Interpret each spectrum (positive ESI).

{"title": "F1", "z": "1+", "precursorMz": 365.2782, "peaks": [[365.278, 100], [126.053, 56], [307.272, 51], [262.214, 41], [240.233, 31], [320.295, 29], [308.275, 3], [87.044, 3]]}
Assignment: Lauramidopropyl betaine, CCCCCCCCCCCC(=O)NCCC[N+](C)(C)CC(=O)[O-] or a close isomer (C19H38N2O3, [M+Na]+). Class: Carboxylic acids and derivatives. Estimated probability 0.92. It comes off at 4.3 min.
Assigned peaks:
365.278 precursor
307.272 C17H36N2NaO+
262.214 C15H29NNaO+
240.233 C15H30NO+
126.053 C4H9NNaO2+
87.044 C4H7O2+
Ranked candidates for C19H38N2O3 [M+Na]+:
Lauramidopropyl betaine, CCCCCCCCCCCC(=O)NCCC[N+](C)(C)CC(=O)[O-]: 0.92
something else: 0.08

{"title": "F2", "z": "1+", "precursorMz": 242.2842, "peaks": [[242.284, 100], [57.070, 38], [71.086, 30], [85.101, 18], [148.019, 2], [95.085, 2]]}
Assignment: Composition C16H36N+; not identified further. Class: Organonitrogen compounds. Estimated probability 1.00. It comes off at 4.7 min.
Assigned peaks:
242.284 precursor
85.101 C6H13+
71.086 C5H11+
57.070 C4H9+

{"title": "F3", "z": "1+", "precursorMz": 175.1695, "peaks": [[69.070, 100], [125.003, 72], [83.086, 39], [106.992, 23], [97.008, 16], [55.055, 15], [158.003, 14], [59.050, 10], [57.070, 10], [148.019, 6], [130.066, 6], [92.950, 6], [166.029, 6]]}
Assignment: Likely formula C10H22O2 ([M+H]+, ion C10H23O2+). Estimated probability 0.95. It comes off at 4.6 min.
Assigned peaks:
83.086 C6H11+
69.070 C5H9+
59.050 C3H7O+
57.070 C4H9+
55.055 C4H7+

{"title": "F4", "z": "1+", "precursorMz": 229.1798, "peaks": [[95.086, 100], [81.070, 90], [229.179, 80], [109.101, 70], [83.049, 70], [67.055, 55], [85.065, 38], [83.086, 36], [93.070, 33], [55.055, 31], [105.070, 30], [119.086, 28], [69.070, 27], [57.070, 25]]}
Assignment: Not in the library, but it fragments like FA 18:2;O offset by -68.0626 = -C5H8. Ion C13H25O3+, neutral C13H24O3. The scaffold is a hypothesis. It comes off at 4.4 min.
Assigned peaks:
229.179 precursor
119.086 C9H11+
109.101 C8H13+
105.070 C8H9+
95.086 C7H11+
93.070 C7H9+
85.065 C5H9O+
83.086 C6H11+
83.049 C5H7O+
81.070 C6H9+
69.070 C5H9+
67.055 C5H7+
57.070 C4H9+
55.055 C4H7+

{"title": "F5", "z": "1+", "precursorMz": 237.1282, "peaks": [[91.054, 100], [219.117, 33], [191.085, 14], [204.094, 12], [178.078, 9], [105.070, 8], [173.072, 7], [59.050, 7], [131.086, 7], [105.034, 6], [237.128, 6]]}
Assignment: Composition C17H17O+; not identified further. Estimated probability 1.00. It comes off at 4.5 min.
Assigned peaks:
237.128 precursor
219.117 C17H15+
204.094 C16H12+•
191.085 C15H11+
131.086 C10H11+
105.070 C8H9+
105.034 C7H5O+
91.054 C7H7+
59.050 C3H7O+

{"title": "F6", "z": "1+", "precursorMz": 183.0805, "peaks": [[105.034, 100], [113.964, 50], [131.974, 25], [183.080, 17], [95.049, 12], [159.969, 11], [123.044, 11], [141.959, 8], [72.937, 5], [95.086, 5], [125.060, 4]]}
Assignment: Benzophenone, O=C(c1ccccc1)c1ccccc1; C13H10O, [M+H]+. No standard was run. Class: Benzene and substituted derivatives. Estimated probability 0.95. It comes off at 4.8 min.
Assigned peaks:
183.080 precursor
105.034 C7H5O+ benzoyl
95.049 C6H7O+
Ranked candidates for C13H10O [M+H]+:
Benzophenone, O=C(c1ccccc1)c1ccccc1: 0.95
something else: 0.05

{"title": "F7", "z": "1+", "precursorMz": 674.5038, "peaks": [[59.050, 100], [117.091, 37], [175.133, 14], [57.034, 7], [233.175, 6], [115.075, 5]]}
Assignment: PPG (11), CC(O)COC(C)COC(C)COC(C)COC(C)COC(C)COC(C)COC(C)COC(C)COC(C)COC(C)CO; C33H68O12, [M+NH4]+. No standard was run. Class: Organooxygen compounds. Estimated probability 0.94. It comes off at 4.8 min.
Assigned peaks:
233.175 C12H25O4+
175.133 C9H19O3+
117.091 C6H13O2+
115.075 C6H11O2+
59.050 C3H7O+
57.034 C3H5O+
Ranked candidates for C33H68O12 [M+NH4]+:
PPG (11), CC(O)COC(C)COC(C)COC(C)COC(C)COC(C)COC(C)COC(C)COC(C)COC(C)COC(C)CO: 0.94
something else: 0.06

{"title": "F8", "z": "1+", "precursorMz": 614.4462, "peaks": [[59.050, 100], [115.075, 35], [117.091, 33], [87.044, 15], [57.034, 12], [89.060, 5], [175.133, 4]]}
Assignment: Likely formula C30H60O11 ([M+NH4]+, ion C30H64NO11+). Class: Organooxygen compounds. Estimated probability 0.95. It comes off at 4.7 min.
Assigned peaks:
175.133 C9H19O3+
117.091 C6H13O2+
115.075 C6H11O2+
89.060 C4H9O2+
87.044 C4H7O2+
59.050 C3H7O+
57.034 C3H5O+
Ranked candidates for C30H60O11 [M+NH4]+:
CC(O)COC(C)COC(C)COC(C)COC(C)COC(C)COC(C)COC(C)COC(C)COCC1CO1 (in silico): 0.16
CC(CO)OCC(C)OCC(C)OCC(C)OCC(C)OCC(C)OCC(C)OCC(C)OCC(C)OCC1CO1 (in silico): 0.06
something else: 0.78

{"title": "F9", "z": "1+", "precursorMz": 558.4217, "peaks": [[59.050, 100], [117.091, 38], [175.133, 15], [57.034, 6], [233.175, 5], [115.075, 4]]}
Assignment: PPG (9), CC(O)COC(C)COC(C)COC(C)COC(C)COC(C)COC(C)COC(C)COC(C)CO; C27H56O10, [M+NH4]+. No standard was run. Class: Organooxygen compounds. Estimated probability 0.97. It comes off at 4.2 min.
Assigned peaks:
233.175 C12H25O4+
175.133 C9H19O3+
117.091 C6H13O2+
115.075 C6H11O2+
59.050 C3H7O+
57.034 C3H5O+
Ranked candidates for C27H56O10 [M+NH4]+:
PPG (9), CC(O)COC(C)COC(C)COC(C)COC(C)COC(C)COC(C)COC(C)COC(C)CO: 0.97
something else: 0.03

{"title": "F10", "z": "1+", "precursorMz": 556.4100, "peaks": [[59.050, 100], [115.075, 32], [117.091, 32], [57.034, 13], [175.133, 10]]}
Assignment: Likely formula C27H54O10 ([M+NH4]+, ion C27H58NO10+). Class: Organooxygen compounds. Estimated probability 0.95. It comes off at 4.3 min.
Assigned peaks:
175.133 C9H19O3+
117.091 C6H13O2+
115.075 C6H11O2+
59.050 C3H7O+
57.034 C3H5O+
Ranked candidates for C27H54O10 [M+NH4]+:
CC(O)COC(C)COC(C)COC(C)COC(C)COC(C)COC(C)COC(C)COCC1CO1 (in silico): 0.11
CC(CO)OCC(C)OCC(C)OCC(C)OCC(C)OCC(C)OCC(C)OCC(C)OCC1CO1 (in silico): 0.03
something else: 0.86

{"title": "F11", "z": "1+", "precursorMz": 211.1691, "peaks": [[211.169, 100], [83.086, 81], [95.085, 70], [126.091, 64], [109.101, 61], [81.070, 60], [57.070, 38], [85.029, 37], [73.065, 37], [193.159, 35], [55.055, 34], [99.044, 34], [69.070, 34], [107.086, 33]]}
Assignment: Composition C13H23O2+; not identified further. Estimated probability 1.00. It comes off at 5.1 min.
Assigned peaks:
211.169 precursor
193.159 C13H21O+
109.101 C8H13+
107.086 C8H11+
99.044 C5H7O2+
95.085 C7H11+
85.029 C4H5O2+
83.086 C6H11+
81.070 C6H9+
73.065 C4H9O+
69.070 C5H9+
57.070 C4H9+
55.055 C4H7+

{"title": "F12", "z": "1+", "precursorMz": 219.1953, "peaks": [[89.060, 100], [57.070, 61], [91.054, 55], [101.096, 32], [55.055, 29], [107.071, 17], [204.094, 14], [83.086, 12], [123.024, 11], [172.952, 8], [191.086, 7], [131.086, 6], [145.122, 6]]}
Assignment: Likely formula C12H26O3 ([M+H]+, ion C12H27O3+). Class: Organooxygen compounds. Estimated probability 0.98. It comes off at 5.0 min.
Assigned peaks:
145.122 C8H17O2+
107.071 C4H11O3+
101.096 C6H13O+
83.086 C6H11+
57.070 C4H9+
55.055 C4H7+
Ranked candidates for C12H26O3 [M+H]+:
1-[2-(2-butoxyethoxy)ethoxy]butane, CCCCOCCOCCOCCCC: 0.38
something else: 0.62

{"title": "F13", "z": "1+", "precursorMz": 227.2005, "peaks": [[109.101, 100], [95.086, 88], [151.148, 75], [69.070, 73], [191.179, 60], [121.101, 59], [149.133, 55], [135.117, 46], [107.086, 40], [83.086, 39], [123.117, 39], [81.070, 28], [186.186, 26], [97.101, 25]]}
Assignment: Composition C14H27O2+; not identified further. Estimated probability 1.00. It comes off at 4.9 min.
Assigned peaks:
191.179 C14H23+
151.148 C11H19+
149.133 C11H17+
123.117 C9H15+
121.101 C9H13+
109.101 C8H13+
107.086 C8H11+
97.101 C7H13+
95.086 C7H11+
83.086 C6H11+
81.070 C6H9+
69.070 C5H9+

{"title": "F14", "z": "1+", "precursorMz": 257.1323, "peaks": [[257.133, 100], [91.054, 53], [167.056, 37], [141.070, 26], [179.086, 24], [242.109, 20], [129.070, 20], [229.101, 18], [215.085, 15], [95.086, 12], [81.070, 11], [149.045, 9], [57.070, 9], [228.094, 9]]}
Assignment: Composition C20H17+; not identified further. Estimated probability 1.00. It comes off at 5.1 min.
Assigned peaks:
257.133 precursor
242.109 C19H14+•
229.101 C18H13+
228.094 C18H12+•
215.085 C17H11+
179.086 C14H11+
141.070 C11H9+
129.070 C10H9+
91.054 C7H7+
81.070 C6H9+
57.070 C4H9+

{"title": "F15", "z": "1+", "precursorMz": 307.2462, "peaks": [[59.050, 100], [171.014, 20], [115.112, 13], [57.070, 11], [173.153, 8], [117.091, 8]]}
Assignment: Likely formula C16H34O5 ([M+H]+, ion C16H35O5+). Class: Organooxygen compounds. Estimated probability 0.97. It comes off at 4.5 min.
Assigned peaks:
173.153 C10H21O2+
117.091 C6H13O2+
115.112 C7H15O+
59.050 C3H7O+
57.070 C4H9+
Ranked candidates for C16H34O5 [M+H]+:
CCCCOCC(C)OCC(C)OCC(C)OCC(C)O: 0.30
3-[3-[3-(3-butoxypropoxy)propoxy]propoxy]propan-1-ol, CCCCOCCCOCCCOCCCOCCCO: 0.24
2-[2-[2-(2-butoxypropoxy)propoxy]propoxy]propan-1-ol, CCCCOC(C)COC(C)COC(C)COC(C)CO: 0.05
something else: 0.41

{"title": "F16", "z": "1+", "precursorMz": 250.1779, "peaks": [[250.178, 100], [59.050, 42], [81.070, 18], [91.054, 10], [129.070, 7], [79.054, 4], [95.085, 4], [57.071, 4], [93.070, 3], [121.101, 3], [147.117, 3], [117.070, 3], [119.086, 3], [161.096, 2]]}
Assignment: Composition C13H25NNaO2+; not identified further. Another ion of the same compound would help confirm this. Estimated probability 0.98. It comes off at 4.1 min.
Assigned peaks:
250.178 precursor
147.117 C11H15+
121.101 C9H13+
119.086 C9H11+
117.070 C9H9+
95.085 C7H11+
93.070 C7H9+
91.054 C7H7+
81.070 C6H9+
79.054 C6H7+
59.050 C3H7O+
57.071 C4H9+

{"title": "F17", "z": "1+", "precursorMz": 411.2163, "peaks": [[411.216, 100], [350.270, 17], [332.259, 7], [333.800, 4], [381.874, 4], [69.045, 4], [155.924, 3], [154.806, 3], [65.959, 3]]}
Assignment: Unassigned. It comes off at 4.3 min.

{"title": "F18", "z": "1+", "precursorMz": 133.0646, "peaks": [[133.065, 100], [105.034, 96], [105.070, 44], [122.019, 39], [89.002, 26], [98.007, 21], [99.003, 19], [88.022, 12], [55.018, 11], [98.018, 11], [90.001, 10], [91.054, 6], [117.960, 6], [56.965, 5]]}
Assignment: Composition C9H9O+; not identified further. Estimated probability 0.99. It comes off at 4.3 min.
Assigned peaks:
133.065 precursor
105.070 C8H9+
105.034 C7H5O+
91.054 C7H7+
55.018 C3H3O+

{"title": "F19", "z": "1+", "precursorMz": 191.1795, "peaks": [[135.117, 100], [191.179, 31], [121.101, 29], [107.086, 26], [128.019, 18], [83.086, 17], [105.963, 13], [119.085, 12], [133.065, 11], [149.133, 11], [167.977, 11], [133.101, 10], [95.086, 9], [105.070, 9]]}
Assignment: Composition C14H23+; not identified further. Estimated probability 1.00. It comes off at 4.7 min.
Assigned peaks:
191.179 precursor
149.133 C11H17+
135.117 C10H15+
133.101 C10H13+
121.101 C9H13+
119.085 C9H11+
107.086 C8H11+
105.070 C8H9+
95.086 C7H11+
83.086 C6H11+

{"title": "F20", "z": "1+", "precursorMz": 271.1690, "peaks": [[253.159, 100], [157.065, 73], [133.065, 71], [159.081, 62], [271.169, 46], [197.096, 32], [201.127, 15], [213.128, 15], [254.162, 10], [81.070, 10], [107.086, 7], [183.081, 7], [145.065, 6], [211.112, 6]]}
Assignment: [M+H]+ of Estrone (C18H22O2); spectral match. CC12CCC3c4ccc(O)cc4CCC3C1CCC2=O. (Steroids and steroid derivatives). It comes off at 4.5 min.
Assigned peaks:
271.169 precursor
253.159 C18H21O+
213.128 C15H17O+
211.112 C15H15O+
201.127 C14H17O+
197.096 C14H13O+
183.081 C13H11O+
159.081 C11H11O+
157.065 C11H9O+
145.065 C10H9O+
133.065 C9H9O+
107.086 C8H11+
81.070 C6H9+

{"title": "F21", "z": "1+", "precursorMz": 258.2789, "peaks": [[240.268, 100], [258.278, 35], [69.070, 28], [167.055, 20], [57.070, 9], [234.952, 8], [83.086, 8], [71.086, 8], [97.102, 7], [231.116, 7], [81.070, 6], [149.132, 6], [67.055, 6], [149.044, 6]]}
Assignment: Likely formula C16H35NO ([M+H]+, ion C16H36NO+). Estimated probability 0.94. It comes off at 4.4 min.
Assigned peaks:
258.278 precursor
240.268 C16H34N+
97.102 C7H13+
83.086 C6H11+
81.070 C6H9+
71.086 C5H11+
69.070 C5H9+
67.055 C5H7+
57.070 C4H9+
Ranked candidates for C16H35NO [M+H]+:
1-aminohexadecan-2-ol, CCCCCCCCCCCCCCC(O)CN: 0.22
CCCCCCCCCCCCC(O)CCCN (in silico): 0.03
something else: 0.75

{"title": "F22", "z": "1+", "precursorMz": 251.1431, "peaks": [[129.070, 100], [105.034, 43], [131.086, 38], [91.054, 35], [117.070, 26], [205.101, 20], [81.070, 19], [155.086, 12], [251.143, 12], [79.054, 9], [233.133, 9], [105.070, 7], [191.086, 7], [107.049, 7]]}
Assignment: Composition C18H19O+; not identified further. Estimated probability 0.99. It comes off at 4.9 min.
Assigned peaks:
251.143 precursor
233.133 C18H17+
205.101 C16H13+
191.086 C15H11+
155.086 C12H11+
131.086 C10H11+
129.070 C10H9+
117.070 C9H9+
107.049 C7H7O+
105.070 C8H9+
105.034 C7H5O+
91.054 C7H7+
81.070 C6H9+
79.054 C6H7+

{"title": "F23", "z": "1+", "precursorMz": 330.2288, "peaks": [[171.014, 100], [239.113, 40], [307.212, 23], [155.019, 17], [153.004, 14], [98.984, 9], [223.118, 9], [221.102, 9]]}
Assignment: No annotation. It comes off at 4.4 min.

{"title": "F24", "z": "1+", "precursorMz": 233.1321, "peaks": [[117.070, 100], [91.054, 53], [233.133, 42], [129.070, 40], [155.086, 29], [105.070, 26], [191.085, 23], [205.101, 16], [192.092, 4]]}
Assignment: Composition C18H17+; not identified further. Estimated probability 1.00. It comes off at 4.9 min.
Assigned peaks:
233.133 precursor
205.101 C16H13+
191.085 C15H11+
155.086 C12H11+
129.070 C10H9+
117.070 C9H9+
105.070 C8H9+
91.054 C7H7+

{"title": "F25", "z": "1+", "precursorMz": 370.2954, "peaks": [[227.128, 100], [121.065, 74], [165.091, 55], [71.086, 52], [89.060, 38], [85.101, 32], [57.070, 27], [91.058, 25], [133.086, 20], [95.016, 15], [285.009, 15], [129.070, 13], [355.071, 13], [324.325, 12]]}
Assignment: Likely formula C21H36O4 ([M+NH4]+, ion C21H40NO4+). Class: Phenol ethers. Estimated probability 0.93. It comes off at 5.1 min.
Assigned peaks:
227.128 C12H19O4+
165.091 C10H13O2+
129.070 C10H9+
121.065 C8H9O+
85.101 C6H13+
71.086 C5H11+
57.070 C4H9+
Ranked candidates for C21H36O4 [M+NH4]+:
CCCCCCC(C)(C)c1ccc(OCCOCCOCCO)cc1: 0.30
something else: 0.70

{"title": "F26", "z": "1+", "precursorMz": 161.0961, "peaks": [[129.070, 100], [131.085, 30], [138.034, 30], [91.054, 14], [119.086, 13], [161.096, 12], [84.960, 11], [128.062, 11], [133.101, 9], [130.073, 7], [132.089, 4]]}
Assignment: Composition C11H13O+; not identified further. Estimated probability 0.97. It comes off at 4.8 min.
Assigned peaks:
161.096 precursor
133.101 C10H13+
131.085 C10H11+
129.070 C10H9+
128.062 C10H8+•
119.086 C9H11+
91.054 C7H7+

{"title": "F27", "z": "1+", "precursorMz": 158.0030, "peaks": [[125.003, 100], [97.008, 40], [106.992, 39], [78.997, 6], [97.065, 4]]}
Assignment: Unassigned. It comes off at 4.5 min.

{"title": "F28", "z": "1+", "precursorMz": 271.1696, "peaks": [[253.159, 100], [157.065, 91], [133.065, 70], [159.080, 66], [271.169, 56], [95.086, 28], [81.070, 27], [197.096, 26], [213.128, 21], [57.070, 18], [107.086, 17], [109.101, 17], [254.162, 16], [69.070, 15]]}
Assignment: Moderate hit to Estrone, CC12CCC3c4ccc(O)cc4CCC3C1CCC2=O; C18H22O2 as [M+H]+. The formula is firmer than the structure. Belongs to Lipids and lipid-like molecules > Steroids and steroid derivatives. It comes off at 5.1 min.
Assigned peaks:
271.169 precursor
253.159 C18H21O+
213.128 C15H17O+
197.096 C14H13O+
159.080 C11H11O+
157.065 C11H9O+
133.065 C9H9O+
109.101 C8H13+
107.086 C8H11+
95.086 C7H11+
81.070 C6H9+

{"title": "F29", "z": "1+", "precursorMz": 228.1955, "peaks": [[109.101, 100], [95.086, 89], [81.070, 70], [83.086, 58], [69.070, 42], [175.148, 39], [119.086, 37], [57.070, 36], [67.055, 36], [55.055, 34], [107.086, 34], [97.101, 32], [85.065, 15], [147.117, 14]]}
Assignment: Composition C13H26NO2+; not identified further. Estimated probability 1.00. It comes off at 4.9 min.
Assigned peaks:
175.148 C13H19+
147.117 C11H15+
119.086 C9H11+
109.101 C8H13+
107.086 C8H11+
97.101 C7H13+
95.086 C7H11+
85.065 C5H9O+
83.086 C6H11+
81.070 C6H9+
69.070 C5H9+
67.055 C5H7+
57.070 C4H9+
55.055 C4H7+

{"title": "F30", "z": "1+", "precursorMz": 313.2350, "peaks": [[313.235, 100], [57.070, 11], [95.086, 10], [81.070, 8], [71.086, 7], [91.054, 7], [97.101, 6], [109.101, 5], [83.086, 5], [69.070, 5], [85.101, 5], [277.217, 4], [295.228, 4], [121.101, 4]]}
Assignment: Composition C18H33O4+; not identified further. Estimated probability 1.00. It comes off at 5.1 min.
Assigned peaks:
313.235 precursor
295.228 C18H31O3+
277.217 C18H29O2+
121.101 C9H13+
109.101 C8H13+
97.101 C7H13+
95.086 C7H11+
91.054 C7H7+
85.101 C6H13+
83.086 C6H11+
81.070 C6H9+
71.086 C5H11+
69.070 C5H9+
57.070 C4H9+

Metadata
Species: Homo sapiens
Mass spectrometer: Q Exactive
Run type: standard
Material: standard mix of compounds
Method: C18 positive ESI, Q Exactive
Project: Amerindians UrbanizationGradient
Tags: feces, urine, skin, urban
